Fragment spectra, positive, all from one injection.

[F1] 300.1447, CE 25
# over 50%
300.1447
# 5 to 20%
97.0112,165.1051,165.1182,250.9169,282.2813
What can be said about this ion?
Unassigned. Observed at 1321 s.

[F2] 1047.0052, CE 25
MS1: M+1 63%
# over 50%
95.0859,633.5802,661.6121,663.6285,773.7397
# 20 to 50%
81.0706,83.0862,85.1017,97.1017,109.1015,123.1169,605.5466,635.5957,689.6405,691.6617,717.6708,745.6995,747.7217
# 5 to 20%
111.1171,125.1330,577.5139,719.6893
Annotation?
Composition C67H132NO6+; not identified further. Likely class: Glycerolipids. (p = 0.92). Observed at 1078 s.
Assigned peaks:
- 81.0706 C6H9+
- 83.0862 C6H11+
- 85.1017 C6H13+
- 95.0859 C7H11+
- 97.1017 C7H13+
- 109.1015 C8H13+
- 111.1171 C8H15+
- 123.1169 C9H15+
- 125.1330 C9H17+
- 691.6617 C45H87O4+
- 745.6995 C48H91NO4+•
- 773.7397 C51H97O4+

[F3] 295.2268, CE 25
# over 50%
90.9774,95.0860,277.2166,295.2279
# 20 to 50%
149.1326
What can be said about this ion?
Composition C18H31O3+; not identified further. (p = 1.00). Observed at 1193 s.
Assigned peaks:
- 95.0860 C7H11+
- 149.1326 C11H17+
- 277.2166 C18H29O2+
- 295.2279 precursor

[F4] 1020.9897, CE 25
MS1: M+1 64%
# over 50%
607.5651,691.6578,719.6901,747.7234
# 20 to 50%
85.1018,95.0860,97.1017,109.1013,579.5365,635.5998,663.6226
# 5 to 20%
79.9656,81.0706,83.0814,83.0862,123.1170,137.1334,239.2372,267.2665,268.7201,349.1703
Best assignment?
[M+NH4]+ of TG 62:0, C65H126O6 (rule-based lipid annotation). Observed at 1079 s.
Assigned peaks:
- 81.0706 C6H9+
- 83.0862 C6H11+
- 85.1018 C6H13+
- 95.0860 C7H11+
- 97.1017 C7H13+
- 109.1013 C8H13+
- 123.1170 C9H15+
- 137.1334 C10H17+
- 239.2372 C16H31O+
- 579.5365 C37H71O4+
- 635.5998 C41H79O4+
- 747.7234 C49H95O4+

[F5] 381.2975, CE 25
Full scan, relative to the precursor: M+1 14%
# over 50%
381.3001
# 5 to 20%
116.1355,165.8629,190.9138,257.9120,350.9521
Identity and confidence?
No confident match or formula. Observed at 1218 s.

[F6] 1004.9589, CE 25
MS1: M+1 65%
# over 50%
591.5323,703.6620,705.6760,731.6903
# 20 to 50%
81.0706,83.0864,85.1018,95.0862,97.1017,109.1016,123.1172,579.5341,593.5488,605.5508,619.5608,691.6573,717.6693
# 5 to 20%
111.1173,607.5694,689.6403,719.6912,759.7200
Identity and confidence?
triacylglycerol; TG 61:1; C64H122O6; [M+NH4]+. Observed at 1064 s.
Assigned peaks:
- 81.0706 C6H9+
- 83.0864 C6H11+
- 85.1018 C6H13+
- 95.0862 C7H11+
- 97.1017 C7H13+
- 109.1016 C8H13+
- 111.1173 C8H15+
- 123.1172 C9H15+
- 607.5694 C39H75O4+
- 703.6620 C46H87O4+

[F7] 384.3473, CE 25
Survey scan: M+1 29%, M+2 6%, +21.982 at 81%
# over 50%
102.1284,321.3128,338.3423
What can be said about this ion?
Composition C23H46NO3+; not identified further. (p = 0.98). Observed at 1076 s.
Assigned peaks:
- 102.1284 C6H16N+
- 338.3423 C22H44NO+

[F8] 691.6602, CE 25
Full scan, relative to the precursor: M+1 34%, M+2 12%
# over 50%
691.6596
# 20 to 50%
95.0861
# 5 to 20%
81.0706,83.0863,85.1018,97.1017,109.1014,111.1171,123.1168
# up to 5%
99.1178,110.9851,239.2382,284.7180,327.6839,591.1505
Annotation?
Precursor ion composition C45H87O4+; no structure assigned. Possibly an in-source product of F6. Observed at 1061 s.
Assigned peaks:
- 81.0706 C6H9+
- 83.0863 C6H11+
- 85.1018 C6H13+
- 95.0861 C7H11+
- 97.1017 C7H13+
- 99.1178 C7H15+
- 109.1014 C8H13+
- 111.1171 C8H15+
- 123.1168 C9H15+
- 239.2382 C16H31O+
- 691.6596 precursor

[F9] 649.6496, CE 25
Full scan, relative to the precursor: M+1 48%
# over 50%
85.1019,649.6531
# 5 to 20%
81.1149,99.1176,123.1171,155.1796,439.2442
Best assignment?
Formula only (level 4): ion C43H85O3+; adduct uncertain. Observed at 1068 s.
Assigned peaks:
- 85.1019 C6H13+
- 99.1176 C7H15+
- 123.1171 C9H15+
- 155.1796 C11H23+
- 649.6531 precursor

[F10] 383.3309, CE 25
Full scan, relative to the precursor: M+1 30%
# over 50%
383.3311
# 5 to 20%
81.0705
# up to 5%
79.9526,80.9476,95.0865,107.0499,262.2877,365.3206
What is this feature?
Composition C27H43O+; not identified further. Likely class: Steroids and steroid derivatives. (p = 0.97). Observed at 1191 s.
Assigned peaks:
- 81.0705 C6H9+
- 95.0865 C7H11+
- 107.0499 C7H7O+
- 383.3311 precursor
Possible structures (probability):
- 3,5-cholestadien-7-one, CC(C)CCCC(C)C1CCC2C3C(=O)C=C4C=CCCC4(C)C3CCC12C as [M+H]+ (0.39)
- CC(C)CCCC(C)C1CCC2C3C(C=O)=C4C=CCCC4(C)C3CCC12C as [M+H]+ (0.14)
- 7-Oxocholesterol, CC(C)CCCC(C)C1CCC2C3C(=O)C=C4CC(O)CCC4(C)C3CCC12C as [M+H-H2O]+ (0.10)
- other (0.37)

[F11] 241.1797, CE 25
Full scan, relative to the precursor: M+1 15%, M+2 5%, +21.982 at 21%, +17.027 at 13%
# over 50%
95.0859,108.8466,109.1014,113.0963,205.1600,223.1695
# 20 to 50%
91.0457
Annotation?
Composition C14H25O3+; not identified further. (p = 0.98). Observed at 1404 s.
Assigned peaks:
- 95.0859 C7H11+
- 109.1014 C8H13+
- 113.0963 C7H13O+
- 205.1600 C14H21O+
- 223.1695 C14H23O2+

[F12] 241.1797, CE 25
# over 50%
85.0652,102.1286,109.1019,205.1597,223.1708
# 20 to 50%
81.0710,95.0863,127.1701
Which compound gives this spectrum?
Composition C14H25O3+; not identified further. (p = 0.99). Observed at 1438 s.
Assigned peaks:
- 81.0710 C6H9+
- 85.0652 C5H9O+
- 95.0863 C7H11+
- 109.1019 C8H13+
- 205.1597 C14H21O+
- 223.1708 C14H23O2+

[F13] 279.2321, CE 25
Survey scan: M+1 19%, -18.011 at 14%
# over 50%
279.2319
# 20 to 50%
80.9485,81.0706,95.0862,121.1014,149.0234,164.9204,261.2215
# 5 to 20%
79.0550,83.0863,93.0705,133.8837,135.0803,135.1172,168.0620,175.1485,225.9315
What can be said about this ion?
Composition C18H31O2+; not identified further. (p = 0.98). Observed at 1245 s.
Assigned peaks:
- 79.0550 C6H7+
- 81.0706 C6H9+
- 83.0863 C6H11+
- 93.0705 C7H9+
- 95.0862 C7H11+
- 121.1014 C9H13+
- 135.0803 C9H11O+
- 135.1172 C10H15+
- 175.1485 C13H19+
- 279.2319 precursor

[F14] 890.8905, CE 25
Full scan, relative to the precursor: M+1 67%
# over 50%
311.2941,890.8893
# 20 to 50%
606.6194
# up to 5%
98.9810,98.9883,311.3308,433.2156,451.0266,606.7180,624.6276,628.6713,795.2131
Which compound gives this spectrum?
Not annotated. Observed at 1062 s.

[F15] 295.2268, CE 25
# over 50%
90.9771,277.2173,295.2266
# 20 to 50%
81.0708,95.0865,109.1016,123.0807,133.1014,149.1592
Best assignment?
Composition C18H31O3+; not identified further. (p = 0.96). Observed at 1152 s.
Assigned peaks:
- 81.0708 C6H9+
- 95.0865 C7H11+
- 109.1016 C8H13+
- 123.0807 C8H11O+
- 133.1014 C10H13+
- 277.2173 C18H29O2+
- 295.2266 precursor

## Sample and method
Species: Homo sapiens
Mass spectrometer: Thermo Q Exactive Orbitrap
Sample metadata: a blank or control run
Extract: methanol-chloroform lipid extraction
Method: positive ion mode
Medium: DMEM with 10% fetal bovine serum
Strain: RCC4
Genotype: control shRNA (shNC)
Material: renal cancer cells
Title: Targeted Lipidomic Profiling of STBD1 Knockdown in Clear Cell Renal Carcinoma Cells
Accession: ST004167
